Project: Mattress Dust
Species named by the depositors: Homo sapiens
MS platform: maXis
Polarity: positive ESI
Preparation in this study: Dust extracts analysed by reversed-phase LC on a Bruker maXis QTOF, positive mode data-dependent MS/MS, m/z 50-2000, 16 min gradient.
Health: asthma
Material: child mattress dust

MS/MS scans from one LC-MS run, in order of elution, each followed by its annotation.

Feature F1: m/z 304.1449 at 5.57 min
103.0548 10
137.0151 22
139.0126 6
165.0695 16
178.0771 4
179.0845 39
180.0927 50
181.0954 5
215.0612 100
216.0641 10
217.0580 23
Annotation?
The ion is C18H23ClNO+.
Peak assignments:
103.0548 C8H7+
137.0151 C8H6Cl+
165.0695 C13H9+
215.0612 C14H12Cl+

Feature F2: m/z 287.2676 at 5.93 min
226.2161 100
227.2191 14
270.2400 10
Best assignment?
Ion C16H35N2O2+, likely [M+H]+ of C16H34N2O2; structure open.
Chance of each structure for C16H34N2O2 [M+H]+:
N-[2-(2-hydroxyethylamino)ethyl]dodecanamide, CCCCCCCCCCCC(=O)NCCNCCO 47%
N-(2-aminoethyl)-N-(2-hydroxyethyl)dodecanamide, CCCCCCCCCCCC(=O)N(CCN)CCO 5%
not listed 48%
Peak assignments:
226.2161 C14H28NO+
270.2400 C16H32NO2+

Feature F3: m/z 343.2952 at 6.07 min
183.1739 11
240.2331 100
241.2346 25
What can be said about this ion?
The ion is C19H39N2O3+.
Peak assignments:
183.1739 C12H23O+
240.2331 C15H30NO+

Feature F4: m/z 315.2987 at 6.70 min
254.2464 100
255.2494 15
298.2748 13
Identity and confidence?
Ion C18H39N2O2+, likely [M+H]+ of C18H38N2O2; structure open.
Chance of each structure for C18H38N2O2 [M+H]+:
N-[2-(2-hydroxyethylamino)ethyl]tetradecanamide, CCCCCCCCCCCCCC(=O)NCCNCCO 30%
N-(2-aminoethyl)-N-(2-hydroxyethyl)tetradecanamide, CCCCCCCCCCCCCC(=O)N(CCN)CCO 7%
not listed 63%
Peak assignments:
254.2464 C16H32NO+
298.2748 C18H36NO2+

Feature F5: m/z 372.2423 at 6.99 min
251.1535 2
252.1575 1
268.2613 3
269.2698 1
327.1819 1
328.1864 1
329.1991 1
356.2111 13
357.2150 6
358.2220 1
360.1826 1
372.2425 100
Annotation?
Gentian violet cation, C25H30N3, [M]+, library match (level 2). SMILES CN(C)c1ccc(C(=C2C=CC(=[N+](C)C)C=C2)c2ccc(N(C)C)cc2)cc1.
Peak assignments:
251.1535 C17H19N2+
356.2111 C24H26N3+
372.2425 C25H30N3+ precursor

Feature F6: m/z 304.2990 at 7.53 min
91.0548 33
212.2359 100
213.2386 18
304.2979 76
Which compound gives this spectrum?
Benzododecinium, CCCCCCCCCCCC[N+](C)(C)Cc1ccccc1 or a close isomer (C21H38N, [M]+). Likely class: Benzene and substituted derivatives.
Chance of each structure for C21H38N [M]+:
Benzododecinium, CCCCCCCCCCCC[N+](C)(C)Cc1ccccc1 97%
not listed 3%
Peak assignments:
91.0548 C7H7+
212.2359 C14H30N+
304.2979 C21H38N+ precursor

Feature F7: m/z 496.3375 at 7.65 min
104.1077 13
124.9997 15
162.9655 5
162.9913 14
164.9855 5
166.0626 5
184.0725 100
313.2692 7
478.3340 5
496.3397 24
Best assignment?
Level 3: LPC 16:0 | C24H50NO7P | [M+H]+.
Peak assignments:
104.1077 C5H14NO+
124.9997 C2H6O4P+
166.0626 C5H13NO3P+
184.0725 C5H15NO4P+
478.3340 C24H49NO6P+
496.3397 C24H51NO7P+ precursor

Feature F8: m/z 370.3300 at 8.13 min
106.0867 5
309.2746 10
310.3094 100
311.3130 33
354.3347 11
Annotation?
Ion C22H44NO3+, likely [M+H]+ of C22H43NO3; structure open.
Peak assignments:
106.0867 C4H12NO2+
310.3094 C20H40NO+

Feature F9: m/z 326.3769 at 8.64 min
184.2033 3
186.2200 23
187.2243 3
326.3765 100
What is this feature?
Didecyl-dimethylammonium, CCCCCCCCCC[N+](C)(C)CCCCCCCCCC or a close isomer (C22H48N, [M]+). Likely class: Organonitrogen compounds.
Chance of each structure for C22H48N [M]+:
Didecyl-dimethylammonium, CCCCCCCCCC[N+](C)(C)CCCCCCCCCC 96%
not listed 4%
Peak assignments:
186.2200 C12H28N+
326.3765 C22H48N+ precursor

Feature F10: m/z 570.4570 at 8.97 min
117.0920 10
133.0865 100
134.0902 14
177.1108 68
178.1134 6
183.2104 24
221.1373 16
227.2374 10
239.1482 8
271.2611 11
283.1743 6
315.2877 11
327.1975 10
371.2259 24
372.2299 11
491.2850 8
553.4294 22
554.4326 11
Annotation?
Ion C29H64NO9+, likely [M+NH4]+ of C29H60O9; structure open.
Chance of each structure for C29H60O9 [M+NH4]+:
CCCCCCCCCCCCCOCCOCCOCCOCCOCCOCCOCCOCCO 28%
CC(C)CCCCCCCCCCOCCOCCOCCOCCOCCOCCOCCOCCO 10%
not listed 62%
Peak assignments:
117.0920 C6H13O2+
133.0865 C6H13O3+
183.2104 C13H27+
221.1373 C10H21O5+
227.2374 C15H31O+
239.1482 C10H23O6+
271.2611 C17H35O2+
283.1743 C12H27O7+
327.1975 C14H31O8+
371.2259 C16H35O9+
553.4294 C29H61O9+

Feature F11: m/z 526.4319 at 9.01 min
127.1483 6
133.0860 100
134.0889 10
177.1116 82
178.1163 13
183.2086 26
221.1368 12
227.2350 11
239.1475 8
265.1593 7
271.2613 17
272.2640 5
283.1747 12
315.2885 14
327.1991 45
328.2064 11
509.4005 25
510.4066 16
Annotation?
Ion C27H60NO8+, likely [M+NH4]+ of C27H56O8; structure open.
Chance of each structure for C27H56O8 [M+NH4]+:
CCCCCCCCCCCCCOCCOCCOCCOCCOCCOCCOCCO 23%
CC(C)CCCCCCCCCCOCCOCCOCCOCCOCCOCCOCCO 15%
not listed 62%
Peak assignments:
127.1483 C9H19+
183.2086 C13H27+
227.2350 C15H31O+
239.1475 C10H23O6+
271.2613 C17H35O2+
283.1747 C12H27O7+
327.1991 C14H31O8+
509.4005 C27H57O8+

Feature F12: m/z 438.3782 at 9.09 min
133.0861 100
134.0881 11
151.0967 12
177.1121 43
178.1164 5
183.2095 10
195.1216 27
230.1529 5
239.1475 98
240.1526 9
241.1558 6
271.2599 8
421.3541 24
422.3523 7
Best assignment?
Ion C23H52NO6+, likely [M+NH4]+ of C23H48O6; structure open.
Chance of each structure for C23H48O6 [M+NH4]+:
2-[2-[2-[2-(2-tridecoxyethoxy)ethoxy]ethoxy]ethoxy]ethanol, CCCCCCCCCCCCCOCCOCCOCCOCCOCCO 21%
not listed 79%
Peak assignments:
151.0967 C6H15O4+
183.2095 C13H27+
195.1216 C8H19O5+
239.1475 C10H23O6+
421.3541 C23H49O6+
422.3523 C22H48NO6+

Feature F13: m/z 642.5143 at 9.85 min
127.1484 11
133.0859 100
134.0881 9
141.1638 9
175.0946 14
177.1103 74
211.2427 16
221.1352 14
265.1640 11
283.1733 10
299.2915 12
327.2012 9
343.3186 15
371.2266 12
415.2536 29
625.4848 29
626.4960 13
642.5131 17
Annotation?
Ion C33H72NO10+, likely [M+NH4]+ of C33H68O10; structure open.
Chance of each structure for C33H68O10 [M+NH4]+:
CCCCCCCCCCCCCCCOCCOCCOCCOCCOCCOCCOCCOCCOCCO 45%
not listed 55%
Peak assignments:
127.1484 C9H19+
133.0859 C6H13O3+
141.1638 C10H21+
175.0946 C8H15O4+
211.2427 C15H31+
265.1640 C12H25O6+
283.1733 C12H27O7+
299.2915 C19H39O2+
327.2012 C14H31O8+
343.3186 C21H43O3+
371.2266 C16H35O9+
415.2536 C18H39O10+
625.4848 C33H69O10+
642.5131 C33H72NO10+ precursor

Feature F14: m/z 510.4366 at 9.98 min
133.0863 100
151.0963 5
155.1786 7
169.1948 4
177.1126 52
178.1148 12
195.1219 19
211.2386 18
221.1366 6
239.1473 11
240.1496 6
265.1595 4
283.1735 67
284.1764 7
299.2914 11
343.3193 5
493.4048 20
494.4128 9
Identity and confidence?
Ion C27H60NO7+, likely [M+NH4]+ of C27H56O7; structure open. Likely class: Organooxygen compounds.
Chance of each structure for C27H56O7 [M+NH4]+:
CCCCCCCCCCCCCCCOCCOCCOCCOCCOCCOCCO 45%
not listed 55%
Peak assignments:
151.0963 C6H15O4+
155.1786 C11H23+
169.1948 C12H25+
195.1219 C8H19O5+
239.1473 C10H23O6+
283.1735 C12H27O7+
493.4048 C27H57O7+
